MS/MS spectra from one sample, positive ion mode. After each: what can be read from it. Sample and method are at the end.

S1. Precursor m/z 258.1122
258.1122; 18 = precursor | 241.0492; 23 | 137.0790; 5 | 136.0756; 100 = C8H10NO+ (C7H6O2 lost) | 123.0439; 12 = C7H7O2+ (C8H9NO lost) | 121.0283; 39 = C7H5O2+ (C8H11NO lost) | 119.0490; 8 = C8H7O+ (C7H9NO2 lost) | 110.0963; 9 = C7H12N+ (C8H4O3 lost) | 107.0490; 6 = C7H7O+ (C8H9NO2 lost)
C15H16NO3+; most likely C15H15NO3 as [M+H]+. No structure assigned. (p = 0.95). Observed at 9.0 min.
Candidates for C15H15NO3 [M+H]+, with the chance of each: phenyl (2S)-2-amino-3-(4-hydroxyphenyl)propanoate, NC(Cc1ccc(O)cc1)C(=O)Oc1ccccc1 (0.30); 2-amino-1,3-bis(4-hydroxyphenyl)propan-1-one, NC(Cc1ccc(O)cc1)C(=O)c1ccc(O)cc1 (0.07); not listed (0.63)

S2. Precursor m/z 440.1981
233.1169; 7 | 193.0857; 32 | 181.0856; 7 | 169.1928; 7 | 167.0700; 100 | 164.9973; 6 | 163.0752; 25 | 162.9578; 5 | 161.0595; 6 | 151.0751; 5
Unassigned. Observed at 9.1 min.

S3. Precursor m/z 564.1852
283.0595; 33 = C16H11O5+ | 271.0596; 26 = C15H11O5+ | 259.0597; 50 = C14H11O5+ | 255.0650; 31 = C15H11O4+ | 241.0493; 39 = C14H9O4+ | 215.0698; 23 = C13H11O3+ | 163.0388; 21 = C9H7O3+ | 139.0388; 38 = C7H7O3+ | 123.0439; 82 = C7H7O2+ | 107.0490; 100 = C7H7O+
C30H30NO10+; most likely C30H26O10 as [M+NH4]+. No structure assigned. Likely class: Flavonoids. (p = 0.99). Observed at 9.1 min.

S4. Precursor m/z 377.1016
359.0901; 15 = C22H15O5+ (H2O lost) | 331.0952; 14 = C21H15O4+ (CH2O2 lost) | 283.0597; 16 = C16H11O5+ (C6H6O lost) | 271.0598; 20 = C15H11O5+ (C7H6O lost) | 255.0656; 4 | 243.0651; 11 = C14H11O4+ (C8H6O2 lost) | 219.1013; 20 | 167.0699; 6 | 108.0523; 5 | 107.0490; 100 = C7H7O+
The ion is C22H17O6+. (p = 0.98). Observed at 9.1 min.

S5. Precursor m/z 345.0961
327.1221; 9 | 313.1062; 17 | 309.0750; 29 = C18H13O5+ (2 H2O lost) | 295.0959; 17 | 286.2192; 8 | 283.0960; 10 = C17H15O4+ (CH2O3 lost) | 191.0336; 100 = C10H7O4+ (C8H10O3 lost) | 167.0701; 12 = C9H11O3+ (C9H6O4 lost) | 137.0596; 19 = C8H9O2+ | 75.0260; 8
C18H17O7+; most likely C18H16O7 as [M+H]+. No structure assigned. (p = 0.83). Observed at 9.1 min.

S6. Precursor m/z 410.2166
195.1015; 10 = C11H15O3+ | 194.0891; 3 | 193.0858; 62 = C11H13O3+ | 178.0942; 6 | 177.0908; 100 = C11H13O2+ | 167.0702; 8 = C9H11O3+
C21H32NO7+; most likely C21H28O7 as [M+NH4]+. No structure assigned. (p = 0.96). Observed at 9.2 min.

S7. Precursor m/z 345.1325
313.1062; 56 = C18H17O5+ (CH4O lost) | 309.0753; 22 | 295.0960; 23 = C18H15O4+ (CH6O2 lost) | 283.0955; 10 = C17H15O4+ (C2H6O2 lost) | 191.0700; 16 = C11H11O3+ (C8H10O3 lost) | 191.0336; 100 = C10H7O4+ (C9H14O2 lost) | 167.0701; 11 = C9H11O3+ (C10H10O3 lost) | 137.0596; 20 = C8H9O2+ | 131.0490; 12 = C9H7O+ | 75.0260; 10
Best ion formula, uncertain: C19H21O6+. (p = 0.84). Observed at 9.2 min.

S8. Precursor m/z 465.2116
360.1562; 21 = C20H24O6+• | 285.1115; 24 = C17H17O4+ (C7H16O5 lost) | 255.0647; 24 = C15H11O4+ | 207.1017; 11 = C12H15O3+ | 189.0908; 66 = C12H13O2+ | 181.0857; 72 = C10H13O3+ | 167.0702; 100 = C9H11O3+ | 161.0595; 17 = C10H9O2+ | 155.0697; 12 = C8H11O3+ | 123.0437; 11 = C7H7O2+
C24H33O9+; most likely C24H32O9 as [M+H]+. No structure assigned. (p = 0.92). Observed at 9.2 min.

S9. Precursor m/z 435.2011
424.1032; 22 | 249.1119; 92 = C14H17O4+ (C9H14O4 lost) | 247.0973; 78 | 219.1017; 100 = C13H15O3+ | 189.0911; 24 = C12H13O2+ | 187.0757; 30 = C12H11O2+ | 181.0858; 37 = C10H13O3+ | 181.0490; 32 = C9H9O4+ | 167.0704; 80 = C9H11O3+ | 159.0807; 22 = C11H11O+
The ion is C23H31O8+. (p = 0.94). Observed at 9.2 min.

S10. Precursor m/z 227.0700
227.0694; 24 = precursor | 200.0785; 9 | 199.0749; 100 = C13H11O2+ (CO lost) | 186.2207; 4 | 181.0491; 7 | 177.0546; 7 = C10H9O3+ (C4H2 lost) | 167.0699; 14 | 155.0699; 6 | 149.0598; 4 | 140.0467; 5
The ion is C14H11O3+. (p = 0.97). Observed at 9.2 min.

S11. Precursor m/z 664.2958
427.1747; 59 = C24H27O7+ | 401.1590; 49 = C22H25O7+ | 383.1483; 100 = C22H23O6+ | 351.1221; 35 = C21H19O5+ | 330.1085; 95 = C18H18O6+• | 295.0963; 49 = C18H15O4+ | 249.1121; 57 = C14H17O4+ | 247.0963; 64 = C14H15O4+ | 217.0853; 51 = C13H13O3+ | 167.0701; 91 = C9H11O3+
C33H46NO13+; most likely C33H42O13 as [M+NH4]+. No structure assigned. (p = 0.98). Observed at 9.2 min.

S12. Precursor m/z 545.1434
437.0767; 11 | 365.1000; 19 | 267.0644; 15 = C16H11O4+ | 255.0659; 36 | 227.0699; 37 = C14H11O3+ | 163.0390; 15 = C9H7O3+ | 139.0390; 55 = C7H7O3+ | 135.0440; 38 = C8H7O2+ | 123.0438; 100 = C7H7O2+ | 107.0488; 12 = C7H7O+
The ion is C30H25O10+. (p = 0.97). Observed at 9.2 min.

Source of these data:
Listed for the study as a whole: Aspergillaceae sp., Meruliaceae sp.
Instrument: Q Exactive Plus
Run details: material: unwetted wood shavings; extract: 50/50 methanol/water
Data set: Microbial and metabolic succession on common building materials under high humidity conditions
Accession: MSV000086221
